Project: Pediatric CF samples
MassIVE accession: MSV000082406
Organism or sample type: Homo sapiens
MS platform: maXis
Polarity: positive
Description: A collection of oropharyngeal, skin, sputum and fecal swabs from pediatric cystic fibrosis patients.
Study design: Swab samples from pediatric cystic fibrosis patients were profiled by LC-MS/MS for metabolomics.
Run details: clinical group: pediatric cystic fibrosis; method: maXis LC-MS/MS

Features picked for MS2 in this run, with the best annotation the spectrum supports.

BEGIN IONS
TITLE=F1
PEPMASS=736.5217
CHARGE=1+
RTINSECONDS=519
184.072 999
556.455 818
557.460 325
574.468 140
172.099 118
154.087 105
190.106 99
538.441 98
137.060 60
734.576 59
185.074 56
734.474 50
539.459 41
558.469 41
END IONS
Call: Level 3: PC O-34:6 | C42H74NO7P | [M+H]+. Only the total of carbons and double bonds is known.
Assigned peaks: 137.060: C8H9O2+ | 154.087: C8H12NO2+ | 184.072: C5H15NO4P+ | 190.106: C8H16NO4+ | 538.441: C39H56N+

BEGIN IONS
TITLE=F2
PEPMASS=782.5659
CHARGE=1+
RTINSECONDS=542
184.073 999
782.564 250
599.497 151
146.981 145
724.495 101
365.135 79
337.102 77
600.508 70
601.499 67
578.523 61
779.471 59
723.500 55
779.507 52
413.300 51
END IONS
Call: Composition C42H82NNaO8P+; not identified further. Likely class: Glycerophospholipids.
Assigned peaks: 146.981: C2H5NaO4P+ | 782.564: C42H82NNaO8P+ precursor

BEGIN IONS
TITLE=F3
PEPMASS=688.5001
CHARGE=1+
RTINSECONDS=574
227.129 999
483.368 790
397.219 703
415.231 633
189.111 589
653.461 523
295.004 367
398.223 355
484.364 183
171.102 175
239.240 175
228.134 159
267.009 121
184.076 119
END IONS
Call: Composition C37H70NO10+; not identified further.
Assigned peaks: 171.102: C9H15O3+ | 184.076: C12H10NO+ | 189.111: C9H17O4+ | 227.129: C15H17NO+• | 415.231: C21H35O8+ | 483.368: C28H51O6+ | 484.364: C27H50NO6+ | 653.461: C37H65O9+ loss of H2O + NH3

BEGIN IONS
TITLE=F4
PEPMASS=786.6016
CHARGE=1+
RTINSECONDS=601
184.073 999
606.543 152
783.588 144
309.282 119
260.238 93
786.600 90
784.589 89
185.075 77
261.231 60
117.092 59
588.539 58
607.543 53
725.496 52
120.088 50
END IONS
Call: Fragments are those of a phosphatidylcholine. Mass fits PC 36:2, C44H84NO8P, as [M+H]+. Sum composition; the individual chains are not resolved.
Assigned peaks: 117.092: C6H13O2+ | 184.073: C5H15NO4P+ | 606.543: C38H72NO4+ | 786.600: C44H85NO8P+ precursor

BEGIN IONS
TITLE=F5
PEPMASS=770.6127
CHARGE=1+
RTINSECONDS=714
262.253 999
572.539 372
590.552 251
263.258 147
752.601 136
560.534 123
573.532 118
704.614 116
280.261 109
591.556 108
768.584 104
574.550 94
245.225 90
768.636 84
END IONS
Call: [M+H]+ of HexCer 38:2;O3, C44H83NO9.
Assigned peaks: 245.225: C18H29+ | 262.253: C18H32N+ | 280.261: C18H34NO+ | 572.539: C38H70NO2+ | 590.552: C38H72NO3+ | 752.601: C44H82NO8+ loss of H2O

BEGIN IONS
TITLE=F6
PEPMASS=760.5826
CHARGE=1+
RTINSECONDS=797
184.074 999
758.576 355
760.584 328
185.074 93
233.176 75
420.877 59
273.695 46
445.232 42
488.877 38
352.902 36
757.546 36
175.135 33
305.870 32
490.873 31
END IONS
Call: Lipid: PC 34:1 (C42H82NO8P, [M+H]+).
Assigned peaks: 184.074: C5H15NO4P+ | 760.584: C42H83NO8P+ precursor
